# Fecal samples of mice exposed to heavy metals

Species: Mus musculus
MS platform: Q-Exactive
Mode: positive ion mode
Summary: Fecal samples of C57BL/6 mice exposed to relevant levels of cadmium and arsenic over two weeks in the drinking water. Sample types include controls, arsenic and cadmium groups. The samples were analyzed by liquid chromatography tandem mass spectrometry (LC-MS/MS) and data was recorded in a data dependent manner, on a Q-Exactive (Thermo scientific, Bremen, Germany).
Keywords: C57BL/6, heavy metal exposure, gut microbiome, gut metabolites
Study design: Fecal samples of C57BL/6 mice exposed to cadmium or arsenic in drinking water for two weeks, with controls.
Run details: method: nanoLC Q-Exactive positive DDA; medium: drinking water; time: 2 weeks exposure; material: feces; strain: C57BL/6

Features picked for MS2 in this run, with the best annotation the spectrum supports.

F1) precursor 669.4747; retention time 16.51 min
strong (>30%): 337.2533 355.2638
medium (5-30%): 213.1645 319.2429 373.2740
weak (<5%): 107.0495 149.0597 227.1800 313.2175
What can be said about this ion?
No confident match or formula.

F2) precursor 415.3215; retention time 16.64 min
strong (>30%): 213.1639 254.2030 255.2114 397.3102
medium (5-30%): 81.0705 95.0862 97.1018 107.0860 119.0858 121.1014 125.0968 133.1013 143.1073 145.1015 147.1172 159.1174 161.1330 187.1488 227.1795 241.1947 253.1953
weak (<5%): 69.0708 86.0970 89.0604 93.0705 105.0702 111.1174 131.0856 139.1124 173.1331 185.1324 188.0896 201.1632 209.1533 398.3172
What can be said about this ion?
Ion formula C27H43O3+; adduct and structure open. Likely class: Steroids and steroid derivatives. Estimated probability 1.00.

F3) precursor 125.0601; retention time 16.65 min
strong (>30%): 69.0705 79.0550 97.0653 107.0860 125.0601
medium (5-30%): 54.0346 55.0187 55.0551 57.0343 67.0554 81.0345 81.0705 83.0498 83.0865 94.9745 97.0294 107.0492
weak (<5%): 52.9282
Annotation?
Ion formula C7H9O2+; adduct and structure open. Estimated probability 1.00.

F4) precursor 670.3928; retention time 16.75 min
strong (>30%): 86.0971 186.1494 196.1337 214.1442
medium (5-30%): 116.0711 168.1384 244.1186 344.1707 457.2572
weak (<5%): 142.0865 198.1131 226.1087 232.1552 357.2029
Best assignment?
Ion C33H56N3O11+, likely [M+H]+ of C33H55N3O11; structure open. Likely class: Peptidomimetics. Estimated probability 0.93.
Structure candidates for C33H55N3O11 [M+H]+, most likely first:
  CC(C)C1OC(=O)C(C(C)C)N(C)C(=O)C(C(C)C)OC(=O)C(C(C)C(=O)O)N(C)C(=O)C(C(C)C)OC(=O)C(C(C)C)N(C)C1=O (in silico) 18%
  something else 82%

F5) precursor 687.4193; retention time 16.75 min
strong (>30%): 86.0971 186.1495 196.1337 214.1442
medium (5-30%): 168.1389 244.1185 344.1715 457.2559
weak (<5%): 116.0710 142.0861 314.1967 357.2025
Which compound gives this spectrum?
Ion C33H59N4O11+, likely [M+NH4]+ of C33H55N3O11; structure open. Estimated probability 0.94.
Structure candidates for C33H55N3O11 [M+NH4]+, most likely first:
  CC(C)C1OC(=O)C(C(C)C)N(C)C(=O)C(C(C)C)OC(=O)C(C(C)C(=O)O)N(C)C(=O)C(C(C)C)OC(=O)C(C(C)C)N(C)C1=O (in silico) 20%
  CC(C)C1OC(=O)C(C(C)C)N(C)C(=O)C(C(C)C)OC(=O)C(C(C)C)N(C)C(=O)C(C(C)C(=O)O)OC(=O)C(C(C)C)N(C)C1=O (in silico) 3%
  something else 77%

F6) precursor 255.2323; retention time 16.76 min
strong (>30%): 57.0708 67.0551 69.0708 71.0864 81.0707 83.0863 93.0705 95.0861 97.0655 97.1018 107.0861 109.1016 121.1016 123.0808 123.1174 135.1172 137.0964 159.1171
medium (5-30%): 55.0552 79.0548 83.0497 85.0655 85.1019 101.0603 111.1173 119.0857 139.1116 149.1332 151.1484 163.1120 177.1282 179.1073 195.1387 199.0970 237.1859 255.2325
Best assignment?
Ion formula C16H31O2+; adduct and structure open. Estimated probability 1.00.

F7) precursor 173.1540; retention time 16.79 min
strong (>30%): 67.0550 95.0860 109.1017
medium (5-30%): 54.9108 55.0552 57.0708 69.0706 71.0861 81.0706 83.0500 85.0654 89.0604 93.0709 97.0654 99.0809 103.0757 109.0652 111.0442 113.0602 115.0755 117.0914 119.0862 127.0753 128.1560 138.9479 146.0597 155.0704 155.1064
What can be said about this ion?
Ion C10H21O2+, likely [M+H]+ of C10H20O2; structure open. Estimated probability 0.97.

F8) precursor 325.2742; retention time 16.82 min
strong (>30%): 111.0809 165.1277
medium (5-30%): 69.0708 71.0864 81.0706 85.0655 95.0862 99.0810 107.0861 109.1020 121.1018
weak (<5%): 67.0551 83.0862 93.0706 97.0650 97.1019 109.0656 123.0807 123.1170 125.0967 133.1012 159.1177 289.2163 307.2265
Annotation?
Ion C20H37O3+, likely [M+H]+ of C20H36O3; structure open. Estimated probability 0.85.

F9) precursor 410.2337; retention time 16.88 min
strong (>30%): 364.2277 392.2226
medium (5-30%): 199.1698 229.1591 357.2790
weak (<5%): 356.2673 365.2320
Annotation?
Ion C25H32NO4+, likely [M+H]+ of C25H31NO4; structure open. Estimated probability 0.90.

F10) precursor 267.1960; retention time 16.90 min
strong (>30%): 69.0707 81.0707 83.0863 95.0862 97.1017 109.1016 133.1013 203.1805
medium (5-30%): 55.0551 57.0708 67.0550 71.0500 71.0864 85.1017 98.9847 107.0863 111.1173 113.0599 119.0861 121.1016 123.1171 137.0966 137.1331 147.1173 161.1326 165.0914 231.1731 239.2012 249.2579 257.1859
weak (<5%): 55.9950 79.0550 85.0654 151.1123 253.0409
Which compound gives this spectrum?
Ion formula C16H27O3+; adduct and structure open. Estimated probability 0.99.

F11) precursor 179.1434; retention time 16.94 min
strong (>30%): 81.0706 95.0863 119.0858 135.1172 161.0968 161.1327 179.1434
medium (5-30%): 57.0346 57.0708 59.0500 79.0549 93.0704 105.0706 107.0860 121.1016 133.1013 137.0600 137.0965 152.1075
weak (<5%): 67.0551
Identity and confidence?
Ion formula C12H19O+; adduct and structure open. Estimated probability 1.00.

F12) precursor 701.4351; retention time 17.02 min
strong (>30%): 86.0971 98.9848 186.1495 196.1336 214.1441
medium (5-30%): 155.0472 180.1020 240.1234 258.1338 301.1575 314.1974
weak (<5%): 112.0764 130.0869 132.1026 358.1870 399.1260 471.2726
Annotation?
Ion C34H61N4O11+, likely [M+NH4]+ of C34H57N3O11; structure open. Likely class: Peptidomimetics. Estimated probability 0.92.
Structure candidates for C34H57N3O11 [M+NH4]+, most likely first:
  CCC(C(=O)O)C1C(=O)OC(C(C)C)C(=O)N(C)C(C(C)C)C(=O)OC(C(C)C)C(=O)N(C)C(C(C)C)C(=O)OC(C(C)C)C(=O)N1C (in silico) 6%
  CC(C)C1OC(=O)C(C(C)C)N(C)C(=O)C(C(C)C)OC(=O)C(C(C)CC(=O)O)N(C)C(=O)C(C(C)C)OC(=O)C(C(C)C)N(C)C1=O (in silico) 4%
  CCC(C(=O)O)C1OC(=O)C(C(C)C)N(C)C(=O)C(C(C)C)OC(=O)C(C(C)C)N(C)C(=O)C(C(C)C)OC(=O)C(C(C)C)N(C)C1=O (in silico) 3%
  something else 87%

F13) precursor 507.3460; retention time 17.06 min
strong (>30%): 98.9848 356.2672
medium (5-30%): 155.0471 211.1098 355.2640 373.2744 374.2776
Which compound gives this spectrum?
No annotation.

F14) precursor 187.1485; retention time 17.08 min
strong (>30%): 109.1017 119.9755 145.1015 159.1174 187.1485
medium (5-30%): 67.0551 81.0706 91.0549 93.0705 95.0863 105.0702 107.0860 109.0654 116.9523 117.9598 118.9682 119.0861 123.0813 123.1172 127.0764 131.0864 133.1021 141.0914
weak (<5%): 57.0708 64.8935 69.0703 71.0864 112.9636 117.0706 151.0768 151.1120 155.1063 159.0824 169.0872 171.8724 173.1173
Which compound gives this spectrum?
Ion formula C14H19+; adduct and structure open. Estimated probability 0.98.

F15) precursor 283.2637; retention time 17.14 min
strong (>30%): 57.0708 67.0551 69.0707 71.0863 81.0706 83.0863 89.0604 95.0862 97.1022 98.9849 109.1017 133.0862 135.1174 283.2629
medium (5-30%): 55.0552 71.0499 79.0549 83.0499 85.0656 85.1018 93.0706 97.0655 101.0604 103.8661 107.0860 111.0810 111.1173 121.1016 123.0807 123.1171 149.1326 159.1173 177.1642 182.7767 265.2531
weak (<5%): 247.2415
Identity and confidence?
Ion C18H35O2+, likely [M+H]+ of C18H34O2; structure open. Estimated probability 0.81.

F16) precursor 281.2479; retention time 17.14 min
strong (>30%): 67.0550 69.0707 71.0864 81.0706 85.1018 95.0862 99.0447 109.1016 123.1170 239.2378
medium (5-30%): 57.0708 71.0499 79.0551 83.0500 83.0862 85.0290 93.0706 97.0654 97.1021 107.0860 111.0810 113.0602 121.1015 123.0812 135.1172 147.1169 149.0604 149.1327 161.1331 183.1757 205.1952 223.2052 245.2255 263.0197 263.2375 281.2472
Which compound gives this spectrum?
Ion formula C18H33O2+; adduct and structure open. Estimated probability 1.00.

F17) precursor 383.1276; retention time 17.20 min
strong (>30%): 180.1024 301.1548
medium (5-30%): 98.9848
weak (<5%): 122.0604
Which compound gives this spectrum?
Unknown.

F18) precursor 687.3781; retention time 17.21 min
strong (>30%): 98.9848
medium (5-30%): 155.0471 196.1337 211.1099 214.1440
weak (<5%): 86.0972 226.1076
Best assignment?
Unknown.
